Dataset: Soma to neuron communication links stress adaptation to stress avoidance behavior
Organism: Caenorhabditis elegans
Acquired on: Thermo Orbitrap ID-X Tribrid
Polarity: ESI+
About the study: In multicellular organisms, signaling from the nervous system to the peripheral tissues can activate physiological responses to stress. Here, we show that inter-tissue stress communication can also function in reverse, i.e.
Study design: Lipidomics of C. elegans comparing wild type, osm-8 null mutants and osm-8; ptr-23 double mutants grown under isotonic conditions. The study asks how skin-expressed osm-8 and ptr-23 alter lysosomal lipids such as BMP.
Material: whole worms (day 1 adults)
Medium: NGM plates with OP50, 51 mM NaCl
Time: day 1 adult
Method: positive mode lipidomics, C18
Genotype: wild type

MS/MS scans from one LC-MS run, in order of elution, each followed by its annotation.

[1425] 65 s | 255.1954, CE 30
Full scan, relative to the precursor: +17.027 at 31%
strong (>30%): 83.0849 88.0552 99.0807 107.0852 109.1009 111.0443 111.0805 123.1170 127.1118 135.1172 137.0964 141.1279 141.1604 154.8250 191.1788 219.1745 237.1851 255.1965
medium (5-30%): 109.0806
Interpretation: Composition C15H27O3+; not identified further. (p = 0.99).
Peak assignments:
  83.0849 C6H11+
  99.0807 C6H11O+
  107.0852 C8H11+
  109.1009 C8H13+
  111.0443 C6H7O2+
  111.0805 C7H11O+
  123.1170 C9H15+
  127.1118 C8H15O+
  135.1172 C10H15+
  137.0964 C9H13O+
  141.1279 C9H17O+
  191.1788 C14H23+
  219.1745 C15H23O+
  237.1851 C15H25O2+
  255.1965 C15H27O3+ (precursor)

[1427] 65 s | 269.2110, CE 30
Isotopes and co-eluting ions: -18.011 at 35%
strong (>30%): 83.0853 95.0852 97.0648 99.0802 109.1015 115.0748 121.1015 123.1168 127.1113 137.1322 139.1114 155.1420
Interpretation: Composition C16H29O3+; not identified further. (p = 0.99).
Peak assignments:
  83.0853 C6H11+
  95.0852 C7H11+
  97.0648 C6H9O+
  99.0802 C6H11O+
  109.1015 C8H13+
  115.0748 C6H11O2+
  121.1015 C9H13+
  123.1168 C9H15+
  127.1113 C8H15O+
  137.1322 C10H17+
  139.1114 C9H15O+
  155.1420 C10H19O+

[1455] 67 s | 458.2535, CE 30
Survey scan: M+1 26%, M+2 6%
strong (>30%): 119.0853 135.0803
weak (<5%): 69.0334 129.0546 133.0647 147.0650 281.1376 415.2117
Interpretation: Precursor ion composition C26H36NO6+; no structure assigned.
Peak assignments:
  119.0853 C9H11+
  129.0546 C6H9O3+
  135.0803 C9H11O+

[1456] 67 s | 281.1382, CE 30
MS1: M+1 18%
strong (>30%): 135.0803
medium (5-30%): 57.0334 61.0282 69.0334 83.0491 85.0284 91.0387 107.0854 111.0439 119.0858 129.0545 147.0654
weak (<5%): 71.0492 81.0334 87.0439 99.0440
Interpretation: Composition C15H21O5+; not identified further. (p = 1.00).
Possible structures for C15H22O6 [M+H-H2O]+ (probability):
  Cc1ccc(C2OC(CO)C(O)C(C(O)CO)O2)cc1C (27%)
  Cc1ccc(C2OCC(O)C(C(O)C(O)CO)O2)cc1C (9%)
  Cc1ccc(C2OCC(O)C(C(O)C(O)CO)O2)c(C)c1 (7%)
  other (57%)
Peak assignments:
  57.0334 C3H5O+
  61.0282 C2H5O2+
  69.0334 C4H5O+
  83.0491 C5H7O+
  85.0284 C4H5O2+
  91.0387 C3H7O3+
  107.0854 C8H11+
  111.0439 C6H7O2+
  119.0858 C9H11+
  129.0545 C6H9O3+
  135.0803 C9H11O+
  147.0654 C6H11O4+

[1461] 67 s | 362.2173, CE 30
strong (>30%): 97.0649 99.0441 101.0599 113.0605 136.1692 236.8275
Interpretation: Composition C17H32NO7+; not identified further. (p = 0.97).
Possible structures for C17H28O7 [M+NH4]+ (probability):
  [6-oxo-6-(2-prop-2-enoyloxyethoxy)hexyl] 6-hydroxyhexanoate, C=CC(=O)OCCOC(=O)CCCCCOC(=O)CCCCCO (11%)
  C=CC(=O)OCCCOC(C1COC(C)(C)O1)C1COC(C)(C)O1 (4%)
  other (85%)
Peak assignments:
  97.0649 C6H9O+
  99.0441 C5H7O2+
  101.0599 C5H9O2+

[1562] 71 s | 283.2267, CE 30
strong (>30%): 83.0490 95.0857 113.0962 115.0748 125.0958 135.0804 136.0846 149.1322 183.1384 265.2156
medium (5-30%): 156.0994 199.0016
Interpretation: Tentative composition C17H31O3+. (p = 0.69).
Peak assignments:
  83.0490 C5H7O+
  95.0857 C7H11+
  113.0962 C7H13O+
  115.0748 C6H11O2+
  125.0958 C8H13O+
  135.0804 C9H11O+
  149.1322 C11H17+
  183.1384 C11H19O2+
  265.2156 C17H29O2+

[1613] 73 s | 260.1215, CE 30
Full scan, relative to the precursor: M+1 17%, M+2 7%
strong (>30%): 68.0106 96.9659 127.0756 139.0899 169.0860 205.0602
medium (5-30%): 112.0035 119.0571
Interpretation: Unknown.

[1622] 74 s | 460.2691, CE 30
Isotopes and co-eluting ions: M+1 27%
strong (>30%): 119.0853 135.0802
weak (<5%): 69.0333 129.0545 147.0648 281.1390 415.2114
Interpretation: Level 4: C26H38NO6+.
Peak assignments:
  119.0853 C9H11+
  129.0545 C6H9O3+
  135.0802 C9H11O+

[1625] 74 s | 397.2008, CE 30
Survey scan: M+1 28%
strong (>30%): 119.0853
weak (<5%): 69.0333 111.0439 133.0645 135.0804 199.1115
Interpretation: Composition C24H29O5+; not identified further. (p = 0.96).
Possible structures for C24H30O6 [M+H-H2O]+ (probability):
  Dimethyldibenzylidene sorbitol, Cc1ccc(C2OC3COC(c4ccc(C)c(C)c4)OC3C(C(O)CO)O2)cc1C (21%)
  Cc1ccc(C)c(C2OC3COC(c4cc(C)ccc4C)OC3C(C(O)CO)O2)c1 (7%)
  other (72%)
Peak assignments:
  119.0853 C9H11+

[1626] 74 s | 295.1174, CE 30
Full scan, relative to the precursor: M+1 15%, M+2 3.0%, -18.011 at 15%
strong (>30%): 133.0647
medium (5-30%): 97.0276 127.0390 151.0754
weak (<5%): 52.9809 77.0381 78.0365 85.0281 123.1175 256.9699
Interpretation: Composition C15H19O6+; not identified further. (p = 1.00).
Peak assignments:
  85.0281 C4H5O2+
  97.0276 C5H5O2+
  123.1175 C9H15+
  127.0390 C6H7O3+
  133.0647 C9H9O+
  151.0754 C9H11O2+

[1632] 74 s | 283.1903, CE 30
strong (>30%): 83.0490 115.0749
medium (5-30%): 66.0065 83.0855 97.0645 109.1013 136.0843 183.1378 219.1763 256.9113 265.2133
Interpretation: Composition C16H27O4+; not identified further. (p = 0.95).
Peak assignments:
  83.0490 C5H7O+
  83.0855 C6H11+
  97.0645 C6H9O+
  109.1013 C8H13+
  115.0749 C6H11O2+
  183.1378 C11H19O2+

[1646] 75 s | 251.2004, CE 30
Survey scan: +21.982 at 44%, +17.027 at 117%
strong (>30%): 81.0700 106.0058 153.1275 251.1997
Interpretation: Composition C16H27O2+; not identified further. (p = 0.96).
Peak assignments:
  81.0700 C6H9+
  153.1275 C10H17O+
  251.1997 C16H27O2+ (precursor)

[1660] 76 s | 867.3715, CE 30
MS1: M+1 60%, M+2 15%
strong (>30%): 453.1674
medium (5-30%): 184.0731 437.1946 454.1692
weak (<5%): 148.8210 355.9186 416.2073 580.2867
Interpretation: No confident match or formula.

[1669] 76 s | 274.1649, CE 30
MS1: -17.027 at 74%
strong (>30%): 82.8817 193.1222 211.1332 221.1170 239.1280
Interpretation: Composition C13H24NO5+; not identified further. (p = 0.96).
Peak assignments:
  193.1222 C12H17O2+
  211.1332 C12H19O3+
  221.1170 C13H17O3+
  239.1280 C13H19O4+

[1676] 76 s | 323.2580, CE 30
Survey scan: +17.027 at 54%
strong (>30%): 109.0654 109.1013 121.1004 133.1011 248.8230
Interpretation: Composition C20H35O3+; not identified further. (p = 0.99).
Peak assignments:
  109.0654 C7H9O+
  109.1013 C8H13+
  121.1004 C9H13+
  133.1011 C10H13+

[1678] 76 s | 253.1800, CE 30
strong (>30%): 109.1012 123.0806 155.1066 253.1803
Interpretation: Composition C15H25O3+; not identified further. (p = 0.98).
Peak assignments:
  109.1012 C8H13+
  123.0806 C8H11O+
  155.1066 C9H15O2+
  253.1803 C15H25O3+ (precursor)

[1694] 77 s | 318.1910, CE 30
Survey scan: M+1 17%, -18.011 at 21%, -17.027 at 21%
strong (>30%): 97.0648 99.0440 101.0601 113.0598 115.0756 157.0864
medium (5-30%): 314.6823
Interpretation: Ion C15H28NO6+, likely [M+NH4]+ of C15H24O6; structure open. (p = 0.90).
Peak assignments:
  97.0648 C6H9O+
  99.0440 C5H7O2+
  101.0601 C5H9O2+
  113.0598 C6H9O2+
  115.0756 C6H11O2+
  157.0864 C8H13O3+

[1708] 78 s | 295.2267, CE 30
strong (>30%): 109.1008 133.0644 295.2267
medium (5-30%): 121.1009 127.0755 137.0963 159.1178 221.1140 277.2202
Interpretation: Composition C18H31O3+; not identified further. (p = 0.98).
Peak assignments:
  109.1008 C8H13+
  121.1009 C9H13+
  127.0755 C7H11O2+
  133.0644 C9H9O+
  137.0963 C9H13O+
  295.2267 C18H31O3+ (precursor)

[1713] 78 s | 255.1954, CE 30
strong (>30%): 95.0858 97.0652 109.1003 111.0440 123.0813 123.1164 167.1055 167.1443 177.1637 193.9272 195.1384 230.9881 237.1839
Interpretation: Ion C15H27O3+, likely [M+H]+ of C15H26O3; structure open. (p = 0.92).
Possible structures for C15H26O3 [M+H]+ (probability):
  5-hexyl-2-hydroxy-2-pentyluran-3-one, CCCCCCC1=CC(=O)C(O)(CCCCC)O1 (8%)
  5-hydroxy-3,4-dimethyl-5-nonylfuran-2-one, CCCCCCCCCC1(O)OC(=O)C(C)=C1C (5%)
  CCCCCC1(CC)CC2(CC)OC(=O)CC2O1 (4%)
  other (83%)
Peak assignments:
  95.0858 C7H11+
  97.0652 C6H9O+
  109.1003 C8H13+
  111.0440 C6H7O2+
  123.1164 C9H15+
  167.1055 C10H15O2+
  177.1637 C13H21+
  195.1384 C12H19O2+
  237.1839 C15H25O2+

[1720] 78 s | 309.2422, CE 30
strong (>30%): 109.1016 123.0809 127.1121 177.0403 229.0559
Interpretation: Composition C19H33O3+; not identified further. (p = 0.92).
Possible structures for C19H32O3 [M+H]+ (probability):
  CCCCC(CC)CC1(CC)C=C(CC)C(=CC(=O)OC)O1 (14%)
  2-(3,5-dimethyl-2-propoxyphenyl)octane-4,5-diol, CCCOc1c(C)cc(C)cc1C(C)CC(O)C(O)CCC (7%)
  3-Methyl-5-propyl-2-furanundecanoic acid, CCCc1cc(C)c(CCCCCCCCCCC(=O)O)o1 (5%)
  other (74%)
Peak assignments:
  109.1016 C8H13+
  123.0809 C8H11O+
  127.1121 C8H15O+
